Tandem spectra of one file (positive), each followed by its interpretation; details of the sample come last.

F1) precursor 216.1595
VERY STRONG (50-100%) | 198.149 [C11H20NO2+ (loss of H2O)]
STRONG (20-50%) | 135.117 [C10H15+ (loss of CH7NO3)], 152.144 [C10H18N+ (loss of CH2O2 + H2O)]
MEDIUM (5-20%) | 69.071 [C5H9+ (loss of C6H13NO3)], 99.045 [C5H7O2+ (loss of C6H15NO)], 107.086 [C8H11+ (loss of C3H11NO3)], 111.045 [C6H7O2+ (loss of C5H15NO)], 121.102 [C9H13+ (loss of C2H9NO3)], 135.081 [C9H11O+ (loss of C2H11NO2)], 153.128 [C10H17O+ (loss of CH5NO2)], 155.071, 170.154 [C10H20NO+ (loss of CH2O2)], 173.081, 180.139 [C11H18NO+ (loss of 2 H2O)]
Interpretation: C11H22NO3+; most likely C11H21NO3 as [M+H]+. No structure assigned. (p = 0.97). Elutes at 11.5 min.
Ranked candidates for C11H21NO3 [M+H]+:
  11-amino-11-oxoundecanoic acid, NC(=O)CCCCCCCCCC(=O)O (in silico): 0.19
  11-amino-2-oxoundecanoic acid, NCCCCCCCCCC(=O)C(=O)O: 0.03
  not listed: 0.78

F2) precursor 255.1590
VERY STRONG (50-100%) | 123.081 [C8H11O+ (loss of C6H12O3)]
STRONG (20-50%) | 121.065 [C8H9O+ (loss of C6H14O3)], 135.081 [C9H11O+ (loss of C5H12O3)], 139.076 [C8H11O2+ (loss of C6H12O2)], 159.117 [C12H15+ (loss of C2H8O4)], 173.133 [C13H17+ (loss of CH6O4)], 179.107 [C11H15O2+ (loss of C3H8O2)], 191.144 [C13H19O+ (loss of CH2O2 + H2O)], 201.128 [C14H17O+ (loss of 3 H2O)], 219.138 [C14H19O2+ (loss of 2 H2O)]
MEDIUM (5-20%) | 81.071 [C6H9+ (loss of C8H14O4)], 95.086 [C7H11+ (loss of C7H12O4)], 97.065 [C6H9O+ (loss of C8H14O3)], 137.096 [C9H13O+ (loss of C5H10O3)]
Interpretation: C14H23O4+; most likely C14H22O4 as [M+H]+. No structure assigned. (p = 0.95). Elutes at 11.5 min.

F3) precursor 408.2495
VERY STRONG (50-100%) | 70.066 [C4H8N+], 168.139 [C10H18NO+], 196.134 [C11H18NO2+]
STRONG (20-50%) | 213.124 [C10H17N2O3+ (loss of C11H17NO2)], 355.119
MEDIUM (5-20%) | 146.060 [C9H8NO+], 313.108
WEAK (0-5%) | 114.067, 116.071, 137.060, 197.137, 293.187, 327.123, 356.123
Interpretation: C21H34N3O5+; most likely C21H33N3O5 as [M+H]+. No structure assigned. (p = 0.98). Elutes at 11.5 min.
Ranked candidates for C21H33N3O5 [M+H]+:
  CC(C)CCC(=O)N1CCCC1C(=O)N1CCCC1C(=O)N1CCCC1C(=O)O (in silico): 0.20
  not listed: 0.80

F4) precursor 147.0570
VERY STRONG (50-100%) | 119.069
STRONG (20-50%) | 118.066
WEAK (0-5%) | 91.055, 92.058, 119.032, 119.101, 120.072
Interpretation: Unknown. Elutes at 11.5 min.

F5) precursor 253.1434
VERY STRONG (50-100%) | 125.060 [C7H9O2+ (loss of C7H12O2)], 175.112 [C12H15O+ (loss of C2H6O3)], 209.081 [C11H13O4+ (loss of C3H8)], 217.123 [C14H17O2+ (loss of 2 H2O)], 235.133 [C14H19O3+ (loss of H2O)]
STRONG (20-50%) | 123.081 [C8H11O+ (loss of C6H10O3)], 133.102 [C10H13+ (loss of C4H8O4)], 135.081 [C9H11O+ (loss of C5H10O3)], 147.117 [C11H15+ (loss of C3H6O4)], 171.117 [C13H15+ (loss of CH6O4)], 177.091 [C11H13O2+ (loss of C3H8O2)], 189.128 [C13H17O+ (loss of CH2O2 + H2O)], 193.123 [C12H17O2+ (loss of C2H4O2)], 253.142 [precursor]
Interpretation: The ion is C14H21O4+. (p = 0.99). Elutes at 11.5 min.

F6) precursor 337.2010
VERY STRONG (50-100%) | 81.071 [C6H9+], 109.102 [C8H13+], 153.091 [C9H13O2+ (loss of C10H16O3)], 233.154 [C15H21O2+ (loss of C4H8O3)], 283.170 [C19H23O2+ (loss of 3 H2O)], 301.181 [C19H25O3+ (loss of 2 H2O)], 319.192 [C19H27O4+ (loss of H2O)]
STRONG (20-50%) | 93.071 [C7H9+], 95.086 [C7H11+], 107.086 [C8H11+], 121.102 [C9H13+], 131.086 [C10H11+], 149.096 [C10H13O+ (loss of C9H16O4)], 337.202 [precursor]
Interpretation: The ion is C19H29O5+. (p = 0.98). Elutes at 11.5 min.

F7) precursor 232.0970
VERY STRONG (50-100%) | 186.092 [C12H12NO+ (loss of CH2O2)]
MEDIUM (5-20%) | 86.097, 91.055 [C7H7+ (loss of C6H7NO3)], 132.102, 158.097 [C11H12N+ (loss of C2H2O3)]
WEAK (0-5%) | 72.082, 95.086, 109.102, 135.117, 143.071, 153.128, 186.147, 187.095, 232.098 [precursor]
Interpretation: The ion is C13H14NO3+. (p = 0.99). Elutes at 11.5 min.

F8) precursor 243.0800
VERY STRONG (50-100%) | 162.022 [C5H8NO3S+ (loss of C5H7N)], 243.082 [precursor]
STRONG (20-50%) | 116.017 [C4H6NOS+ (loss of C6H9NO2)], 119.086 [C9H11+ (loss of CH4N2O3S)], 140.053 [C7H10NS+ (loss of C3H5NO3)], 144.012 [C5H6NO2S+ (loss of C5H9NO)], 165.091 [C10H13O2+ (loss of H2N2OS)]
MEDIUM (5-20%) | 109.102 [C8H13+ (loss of C2H2N2O3S)], 123.081 [C8H11O+ (loss of C2H4N2O2S)], 133.102 [C10H13+ (loss of H2N2O3S)], 137.096 [C9H13O+ (loss of CH2N2O2S)], 143.071 [C7H11O3+ (loss of C3H4N2S)], 161.096, 179.107
Interpretation: C10H15N2O3S+ fits the precursor and fragments; [M+H]+ of C10H14N2O3S. Structure not assigned. Elutes at 11.5 min.

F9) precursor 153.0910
VERY STRONG (50-100%) | 93.071 [C7H9+ (loss of C2H4O2)], 107.086 [C8H11+ (loss of CH2O2)], 111.081 [C7H11O+ (loss of C2H2O)], 135.081 [C9H11O+ (loss of H2O)], 153.091 [precursor]
STRONG (20-50%) | 79.055 [C6H7+ (loss of C3H6O2)], 95.050 [C6H7O+ (loss of C3H6O)], 97.065 [C6H9O+ (loss of C3H4O)], 111.045 [C6H7O2+ (loss of C3H6)], 125.060 [C7H9O2+ (loss of C2H4)]
MEDIUM (5-20%) | 93.034 [C6H5O+ (loss of C3H8O)], 109.102 [C8H13+ (loss of CO2)], 125.097 [C8H13O+ (loss of CO)], 135.117
Interpretation: The ion is C9H13O2+. (p = 1.00). Elutes at 11.5 min.

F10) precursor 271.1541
VERY STRONG (50-100%) | 121.102 [C9H13+ (loss of C5H10O5)], 123.081 [C8H11O+ (loss of C6H12O4)], 125.060 [C7H9O2+ (loss of C7H14O3)], 175.112 [C12H15O+ (loss of C2H8O4)], 177.092 [C11H13O2+ (loss of C3H10O3)], 189.128 [C13H17O+ (loss of CH6O4)], 189.164, 193.123 [C12H17O2+ (loss of C2H6O3)], 195.102 [C11H15O3+ (loss of C3H8O2)], 207.139 [C13H19O2+ (loss of CH2O2 + H2O)], 217.123 [C14H17O2+ (loss of 3 H2O)], 235.133 [C14H19O3+ (loss of 2 H2O)], 253.197
STRONG (20-50%) | 179.107 [C11H15O2+ (loss of C3H8O3)]
Interpretation: The ion is C14H23O5+. (p = 0.99). Elutes at 11.5 min.

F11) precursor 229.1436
VERY STRONG (50-100%) | 107.086 [C8H11+ (loss of C4H10O4)], 123.117 [C9H15+ (loss of C3H6O4)], 135.081, 147.117 [C11H15+ (loss of CH6O4)], 165.128 [C11H17O+ (loss of CH2O2 + H2O)], 193.123 [C12H17O2+ (loss of 2 H2O)]
STRONG (20-50%) | 81.071 [C6H9+ (loss of C6H12O4)], 83.086 [C6H11+ (loss of C6H10O4)], 85.066 [C5H9O+ (loss of C7H12O3)], 95.086 [C7H11+ (loss of C5H10O4)], 105.070 [C8H9+ (loss of C4H12O4)], 109.065 [C7H9O+ (loss of C5H12O3)], 119.086 [C9H11+ (loss of C3H10O4)], 175.112 [C12H15O+ (loss of 3 H2O)]
Interpretation: Level 3: C12H20O4 | [M+H]+ | FA 12:2;O2 or isomer. The places of the oxygens and of any double bond are not determined. (fatty acid). Elutes at 11.6 min.

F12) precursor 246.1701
VERY STRONG (50-100%) | 165.128 [C11H17O+ (loss of CH7NO3)], 193.123 [C12H17O2+ (loss of 2 H2O + NH3)]
STRONG (20-50%) | 107.086 [C8H11+ (loss of C4H13NO4)], 109.065 [C7H9O+ (loss of C5H15NO3)], 123.117 [C9H15+ (loss of C3H9NO4)], 135.081 [C9H11O+ (loss of C3H13NO3)], 147.117 [C11H15+ (loss of CH9NO4)], 175.112 [C12H15O+ (loss of H9NO3)], 182.126, 183.139 [C11H19O2+ (loss of CH5NO2)], 211.133 [C12H19O3+ (loss of H2O + NH3)], 229.144 [C12H21O4+ (loss of NH3)]
MEDIUM (5-20%) | 164.116, 169.086 [C9H13O3+ (loss of C3H11NO)]
Interpretation: The ion is C12H24NO4+. (p = 1.00). Elutes at 11.6 min.

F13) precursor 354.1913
VERY STRONG (50-100%) | 86.097 [C5H12N+], 205.086 [C12H13O3+ (loss of C6H15NO3)]
STRONG (20-50%) | 135.081 [C9H11O+], 163.076 [C10H11O2+ (loss of C8H17NO4)], 290.176 [C17H24NO3+ (loss of CH2O2 + H2O)]
MEDIUM (5-20%) | 74.024 [C2H4NO2+], 81.071 [C6H9+], 109.102 [C8H13+], 117.070 [C9H9+], 119.086 [C9H11+], 128.107 [C7H14NO+], 177.091 [C11H13O2+ (loss of C7H15NO4)], 181.086 [C10H13O3+ (loss of C8H15NO3)], 336.218
Interpretation: C18H28NO6+; most likely C18H27NO6 as [M+H]+. No structure assigned. Class: Carboxylic acids and derivatives. (p = 0.91). Elutes at 11.6 min.
Ranked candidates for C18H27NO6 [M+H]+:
  CCC(C)C(NC(=O)CC1CCC(=O)C1CC=CCC(=O)O)C(=O)O: 0.47
  not listed: 0.53

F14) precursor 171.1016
VERY STRONG (50-100%) | 111.081 [C7H11O+ (loss of C2H4O2)], 125.097 [C8H13O+ (loss of CH2O2)]
STRONG (20-50%) | 55.055 [C4H7+ (loss of C5H8O3)], 69.071 [C5H9+ (loss of C4H6O3)], 83.086 [C6H11+ (loss of C3H4O3)], 93.071 [C7H9+ (loss of C2H6O3)], 97.102 [C7H13+ (loss of C2H2O3)], 107.086 [C8H11+ (loss of CH2O2 + H2O)], 153.091 [C9H13O2+ (loss of H2O)]
MEDIUM (5-20%) | 79.055 [C6H7+ (loss of C3H8O3)], 81.071 [C6H9+ (loss of C3H6O3)], 97.065 [C6H9O+ (loss of C3H6O2)], 109.102 [C8H13+ (loss of CH2O3)], 111.044 [C6H7O2+ (loss of C3H8O)]
Interpretation: The ion is C9H15O3+. (p = 1.00). Elutes at 11.6 min.

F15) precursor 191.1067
VERY STRONG (50-100%) | 163.112 [C11H15O+ (loss of CO)], 191.107 [precursor]
STRONG (20-50%) | 131.086 [C10H11+ (loss of C2H4O2)], 145.102 [C11H13+ (loss of CH2O2)], 173.043, 173.096 [C12H13O+ (loss of H2O)]
MEDIUM (5-20%) | 71.086 [C5H11+ (loss of C7H4O2)], 99.081 [C6H11O+ (loss of C6H4O)], 107.086 [C8H11+ (loss of C4H4O2)], 121.102 [C9H13+ (loss of C3H2O2)], 135.117 [C10H15+ (loss of C2O2)], 146.060, 147.117 [C11H15+ (loss of CO2)], 149.097 [C10H13O+ (loss of C2H2O)]
Interpretation: The ion is C12H15O2+. (p = 0.99). Elutes at 11.6 min.

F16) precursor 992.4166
VERY STRONG (50-100%) | 136.076 [C8H10NO+], 314.151 [C17H20N3O3+], 342.145, 451.199, 479.194, 505.210
STRONG (20-50%) | 70.066 [C4H8N+], 159.092 [C10H11N2+], 188.071 [C11H10NO2+], 270.124 [C15H16N3O2+], 477.215, 552.247, 562.231, 580.242
Interpretation: [M+H]+ of C50H57N9O13. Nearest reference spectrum Legumenin, CC(C)C1NC(=O)C2NC(=O)C(Cc3ccc(O)cc3)NC(=O)C3CCCN3C(=O)C3CC(Oc4ccc(cc4)CC(NC1=O)C(=O)NC(C(C)O)C(=O)NC(C(=O)O)Cc1cn2c2ccccc12)C(=O)N3; the fit is partial, so an isomer is as likely. Elutes at 11.6 min.

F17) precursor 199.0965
VERY STRONG (50-100%) | 107.086 [C8H11+ (loss of C2H4O4)], 135.081 [C9H11O+ (loss of CH2O2 + H2O)]
STRONG (20-50%) | 163.076 [C10H11O2+ (loss of 2 H2O)]
MEDIUM (5-20%) | 79.055 [C6H7+ (loss of C4H8O4)], 97.065 [C6H9O+ (loss of C4H6O3)], 117.070 [C9H9+ (loss of CH6O4)], 125.096 [C8H13O+ (loss of C2H2O3)], 140.047
WEAK (0-5%) | 81.071 [C6H9+ (loss of C4H6O4)], 91.055, 93.071, 109.102 [C8H13+ (loss of C2H2O4)], 121.102 [C9H13+ (loss of CH2O4)], 153.091
Interpretation: C10H15O4+; most likely C10H14O4 as [M+H]+. No structure assigned. (p = 0.89). Elutes at 11.6 min.

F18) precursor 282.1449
VERY STRONG (50-100%) | 151.051 [C7H7N2O2+ (loss of C6H13NO2)], 236.140 [C12H18N3O2+ (loss of CH2O2)], 282.146 [precursor]
MEDIUM (5-20%) | 86.097 [C5H12N+ (loss of C8H8N2O4)], 123.056 [C6H7N2O+ (loss of C7H13NO3)], 169.061 [C7H9N2O3+ (loss of C6H11NO)], 234.149, 264.161
WEAK (0-5%) | 81.071, 95.086, 123.081, 125.072, 237.143, 264.133
Interpretation: C13H20N3O4+; most likely C13H19N3O4 as [M+H]+. No structure assigned. Class: Carboxylic acids and derivatives. (p = 0.96). Elutes at 11.6 min.
Ranked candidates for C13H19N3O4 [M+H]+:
  CCC(C)C(NC(=O)c1cc(N)cc(N)c1O)C(=O)O (in silico): 0.12
  not listed: 0.88

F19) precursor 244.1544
VERY STRONG (50-100%) | 121.102 [C9H13+ (loss of C3H9NO4)], 163.112 [C11H15O+ (loss of CH7NO3)], 167.107 [C10H15O2+ (loss of C2H7NO2)], 181.123 [C11H17O2+ (loss of CH5NO2)], 191.107 [C12H15O2+ (loss of 2 H2O + NH3)]
STRONG (20-50%) | 109.102 [C8H13+ (loss of C4H9NO4)], 111.045 [C6H7O2+ (loss of C6H15NO2)], 123.081 [C8H11O+ (loss of C4H11NO3)], 149.096 [C10H13O+ (loss of C2H9NO3)], 153.128 [C10H17O+ (loss of C2H5NO3)], 209.118 [C12H17O3+ (loss of H2O + NH3)], 227.128 [C12H19O4+ (loss of NH3)]
MEDIUM (5-20%) | 139.112 [C9H15O+ (loss of C3H7NO3)], 198.092
Interpretation: The ion is C12H22NO4+. (p = 1.00). Elutes at 11.6 min.

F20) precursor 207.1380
VERY STRONG (50-100%) | 149.096 [C10H13O+ (loss of C3H6O)], 161.096 [C11H13O+ (loss of C2H6O)], 165.055, 189.128 [C13H17O+ (loss of H2O)], 207.138 [precursor]
STRONG (20-50%) | 93.071 [C7H9+ (loss of C6H10O2)], 105.070 [C8H9+ (loss of C5H10O2)], 119.086 [C9H11+ (loss of C4H8O2)], 123.081 [C8H11O+ (loss of C5H8O)], 133.102 [C10H13+ (loss of C3H6O2)], 147.081 [C10H11O+ (loss of C3H8O)], 147.117 [C11H15+ (loss of C2H4O2)], 151.076 [C9H11O2+ (loss of C4H8)], 161.133 [C12H17+ (loss of CH2O2)]
Interpretation: The ion is C13H19O2+. (p = 1.00). Elutes at 11.6 min.

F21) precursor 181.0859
VERY STRONG (50-100%) | 107.086 [C8H11+ (loss of C2H2O3)], 135.081 [C9H11O+ (loss of CH2O2)]
STRONG (20-50%) | 79.055 [C6H7+ (loss of C4H6O3)], 121.102
MEDIUM (5-20%) | 91.055 [C7H7+ (loss of C3H6O3)], 93.071 [C7H9+ (loss of C3H4O3)], 97.065 [C6H9O+ (loss of C4H4O2)], 105.070, 111.081 [C7H11O+ (loss of C3H2O2)], 117.070, 123.081 [C8H11O+ (loss of C2H2O2)], 135.117, 163.076 [C10H11O2+ (loss of H2O)], 163.112
Interpretation: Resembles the [M+H]+ spectrum of 2-(hydroxymethyl)benzoic acid (O=C(O)c1ccccc1CO, m/z 153.0546); the precursor differs by +C2H4. That gives C10H12O3 ([M+H]+). The link is tentative. Elutes at 11.6 min.

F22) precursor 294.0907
VERY STRONG (50-100%) | 116.017 [C4H6NOS+ (loss of C9H10N2O2)], 133.076 [C8H9N2+ (loss of C5H7NO3S)]
STRONG (20-50%) | 144.012 [C5H6NO2S+ (loss of C8H10N2O)], 162.022 [C5H8NO3S+ (loss of C8H8N2)], 191.064 [C10H11N2S+ (loss of C3H5NO3)], 294.091 [precursor]
MEDIUM (5-20%) | 106.066 [C7H8N+ (loss of C6H8N2O3S)], 179.082 [C9H11N2O2+ (loss of C4H5NOS)], 189.033 [C6H9N2O3S+ (loss of C7H7N)]
WEAK (0-5%) | 58.996, 95.086, 130.065 [C9H8N+ (loss of C4H8N2O3S)], 132.081, 248.141
Interpretation: Ion C13H16N3O3S+; neutral C13H15N3O3S, RDBE 8; structure open. Elutes at 11.6 min.

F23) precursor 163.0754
VERY STRONG (50-100%) | 107.086 [C8H11+ (loss of C2O2)], 135.081 [C9H11O+ (loss of CO)]
STRONG (20-50%) | 57.071, 79.055 [C6H7+ (loss of C4H4O2)], 89.060, 91.055 [C7H7+ (loss of C3H4O2)], 117.070 [C9H9+ (loss of CH2O2)], 163.076 [precursor]
MEDIUM (5-20%) | 55.055 [C4H7+ (loss of C6H4O2)], 93.071 [C7H9+ (loss of C3H2O2)], 105.071 [C8H9+ (loss of C2H2O2)], 107.050 [C7H7O+ (loss of C3H4O)], 115.055 [C9H7+ (loss of CH4O2)], 145.102
Interpretation: The ion is C10H11O2+. (p = 1.00). Elutes at 11.6 min.

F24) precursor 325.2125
VERY STRONG (50-100%) | 220.170 [C14H22NO+ (loss of C3H7NO3)], 237.197 [C14H25N2O+ (loss of C3H4O3)], 279.208 [C16H27N2O2+ (loss of CH2O2)]
STRONG (20-50%) | 82.066 [C5H8N+], 84.082 [C5H10N+], 126.092 [C7H12NO+ (loss of C10H17NO3)], 232.025, 283.202 [C15H27N2O3+ (loss of C2H2O)], 289.181, 325.212 [precursor]
MEDIUM (5-20%) | 95.086 [C7H11+], 219.186 [C14H23N2+ (loss of C3H6O4)], 271.170, 307.194
Interpretation: The ion is C17H29N2O4+. Class: Carboxylic acids and derivatives. (p = 0.94). Elutes at 11.6 min.

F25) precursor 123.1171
VERY STRONG (50-100%) | 81.071 [C6H9+ (loss of C3H6)]
STRONG (20-50%) | 67.055 [C5H7+ (loss of C4H8)], 79.055 [C6H7+ (loss of C3H8)], 95.050, 95.086 [C7H11+ (loss of C2H4)], 123.117 [precursor]
MEDIUM (5-20%) | 105.034
WEAK (0-5%) | 55.055 [C4H7+ (loss of C5H8)], 57.071, 82.074, 93.071, 105.045, 105.070, 108.058
Interpretation: The ion is C9H15+. (p = 1.00). Elutes at 11.7 min.

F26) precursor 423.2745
VERY STRONG (50-100%) | 223.095, 305.227 [C23H29+ (loss of CH10O6)], 323.238 [C23H31O+ (loss of CH8O5)], 351.232 [C24H31O2+ (loss of H8O4)], 369.243 [C24H33O3+ (loss of 3 H2O)]
STRONG (20-50%) | 95.086 [C7H11+], 333.222 [C24H29O+ (loss of H10O5)], 341.248 [C23H33O2+ (loss of CH6O4)]
MEDIUM (5-20%) | 107.086 [C8H11+], 145.101 [C11H13+], 159.117 [C12H15+], 211.149 [C16H19+], 243.139, 387.255 [C24H35O4+ (loss of 2 H2O)]
Interpretation: C24H39O6+; most likely C24H38O6 as [M+H]+. No structure assigned. Class: Steroids and steroid derivatives. (p = 0.96). Elutes at 11.7 min.
Ranked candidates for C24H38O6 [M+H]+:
  CC(CCC(=O)O)C1CCC2C3C(=O)C(O)C4CC(O)CCC4(C)C3CC(O)C12C: 0.09
  CC(CCC(=O)O)C1CCC2C3C(O)CC4CC(O)CCC4(C)C3C(=O)C(O)C12C: 0.08
  not listed: 0.83

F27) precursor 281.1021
VERY STRONG (50-100%) | 263.092 [C14H15O5+ (loss of H2O)]
STRONG (20-50%) | 131.086 [C10H11+ (loss of C4H6O6)], 139.112, 159.081 [C11H11O+ (loss of C3H6O5)], 173.060 [C11H9O2+ (loss of C3H8O4)], 187.076 [C12H11O2+ (loss of C2H6O4)], 203.071 [C12H11O3+ (loss of C2H6O3)], 204.079 [C12H12O3+•], 217.087 [C13H13O3+ (loss of CH2O2 + H2O)], 231.066 [C13H11O4+ (loss of CH6O2)]
MEDIUM (5-20%) | 97.066 [C6H9O+ (loss of C8H8O5)], 156.081, 233.082 [C13H13O4+ (loss of CH4O2)], 235.061 [C12H11O5+ (loss of C2H6O)]
Interpretation: Ion C14H17O6+; neutral C14H16O6, RDBE 7; structure open. Elutes at 11.7 min.

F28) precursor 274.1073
VERY STRONG (50-100%) | 120.081 [C8H10N+ (loss of C7H6O4)], 228.102 [C14H14NO2+ (loss of CH2O2)], 274.108 [precursor]
STRONG (20-50%) | 211.076 [C14H11O2+ (loss of CH5NO2)]
MEDIUM (5-20%) | 86.097, 126.055 [C6H8NO2+ (loss of C9H8O2)], 130.066 [C9H8N+ (loss of C6H8O4)], 183.081 [C13H11O+ (loss of C2H5NO3)], 200.108 [C13H14NO+ (loss of C2H2O3)], 239.128
WEAK (0-5%) | 107.050 [C7H7O+ (loss of C8H9NO3)], 131.050 [C9H7O+ (loss of C6H9NO3)], 141.070 [C11H9+ (loss of C4H7NO4)], 229.105
Interpretation: C15H16NO4+; most likely C15H15NO4 as [M+H]+. No structure assigned. Class: Carboxylic acids and derivatives. (p = 0.77). Elutes at 11.7 min.

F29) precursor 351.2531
VERY STRONG (50-100%) | 130.065, 271.206 [C19H27O+ (loss of C2H8O3)], 279.211 [C21H27+ (loss of H8O4)], 297.222 [C21H29O+ (loss of 3 H2O)], 315.232 [C21H31O2+ (loss of 2 H2O)]
STRONG (20-50%) | 85.065 [C5H9O+], 107.086 [C8H11+], 145.101 [C11H13+], 147.117 [C11H15+], 159.117 [C12H15+ (loss of C9H20O4)], 176.071, 189.128 [C13H17O+ (loss of C8H18O3)], 239.180 [C18H23+ (loss of C3H12O4)], 255.211 [C19H27+ (loss of C2H8O4)]
Interpretation: C21H35O4+; most likely C21H34O4 as [M+H]+. No structure assigned. Class: Steroids and steroid derivatives. (p = 0.99). Elutes at 11.7 min.

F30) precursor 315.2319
VERY STRONG (50-100%) | 107.086 [C8H11+], 145.101 [C11H13+ (loss of C10H18O2)], 147.117 [C11H15+ (loss of C10H16O2)], 159.117 [C12H15+ (loss of C9H16O2)], 297.088, 297.222 [C21H29O+ (loss of H2O)], 315.232 [precursor]
STRONG (20-50%) | 161.133 [C12H17+ (loss of C9H14O2)], 189.128 [C13H17O+ (loss of C8H14O)], 203.143 [C14H19O+ (loss of C7H12O)], 255.211 [C19H27+ (loss of C2H4O2)], 271.206 [C19H27O+ (loss of C2H4O)], 273.222 [C19H29O+ (loss of C2H2O)], 279.211 [C21H27+ (loss of 2 H2O)]
Interpretation: The ion is C21H31O2+. (p = 1.00). Elutes at 11.7 min.

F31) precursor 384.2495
VERY STRONG (50-100%) | 86.097 [C5H12N+], 116.071 [C5H10NO2+]
STRONG (20-50%) | 180.102 [C10H14NO2+]
MEDIUM (5-20%) | 70.066 [C4H8N+], 128.107 [C7H14NO+], 156.102 [C8H14NO2+], 229.155 [C11H21N2O3+ (loss of C8H13NO2)], 241.101, 339.119
WEAK (0-5%) | 124.076 [C7H10NO+], 181.106, 340.123, 348.218, 366.228
Interpretation: C19H34N3O5+; most likely C19H33N3O5 as [M+H]+. No structure assigned. Class: Carboxylic acids and derivatives. (p = 0.95). Elutes at 11.7 min.
Ranked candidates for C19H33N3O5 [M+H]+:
  CCC(C)C(NC(C)=O)C(=O)NC(C(=O)N1CCCC1C(=O)O)C(C)CC (in silico): 0.06
  CCC(C)C(NC(C)=O)C(=O)NC(CC(C)C)C(=O)N1CCCC1C(=O)O (in silico): 0.05
  not listed: 0.89

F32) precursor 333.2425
VERY STRONG (50-100%) | 241.196 [C18H25+ (loss of C3H8O3)], 269.191 [C19H25O+ (loss of C2H8O2)], 287.201 [C19H27O2+ (loss of C2H6O)]
STRONG (20-50%) | 81.071 [C6H9+], 85.066 [C5H9O+], 95.086 [C7H11+], 107.086 [C8H11+], 145.102 [C11H13+ (loss of C10H20O3)], 159.117 [C12H15+ (loss of C9H18O3)], 173.133 [C13H17+ (loss of C8H16O3)], 271.206 [C19H27O+ (loss of C2H6O2)], 279.211 [C21H27+ (loss of 3 H2O)], 297.222 [C21H29O+ (loss of 2 H2O)], 315.233 [C21H31O2+ (loss of H2O)]
Interpretation: The ion is C21H33O3+. (p = 1.00). Elutes at 11.7 min.

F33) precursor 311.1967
VERY STRONG (50-100%) | 70.066 [C4H8N+], 168.139 [C10H18NO+ (loss of C6H9NO3)]
MEDIUM (5-20%) | 81.071 [C6H9+], 196.134 [C11H18NO2+ (loss of C5H9NO2)]
WEAK (0-5%) | 67.055, 71.086, 83.086, 93.071, 95.086, 99.081 [C6H11O+], 107.086, 123.081, 159.117, 275.201
Interpretation: C16H27N2O4+; most likely C16H26N2O4 as [M+H]+. No structure assigned. Class: Carboxylic acids and derivatives. (p = 0.96). Elutes at 11.7 min.
Ranked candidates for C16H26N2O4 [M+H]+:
  CCCCCC(=O)N1CCCC1C(=O)N1CCCC1C(=O)O (in silico): 0.16
  not listed: 0.84

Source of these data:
Organism or sample type: Mus musculus
Mass spectrometer: Q-Exactive
Study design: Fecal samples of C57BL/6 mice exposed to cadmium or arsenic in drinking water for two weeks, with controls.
Time: 2 weeks exposure
Medium: drinking water
Method: nanoLC Q-Exactive positive DDA
Material: feces
Strain: C57BL/6
Dataset: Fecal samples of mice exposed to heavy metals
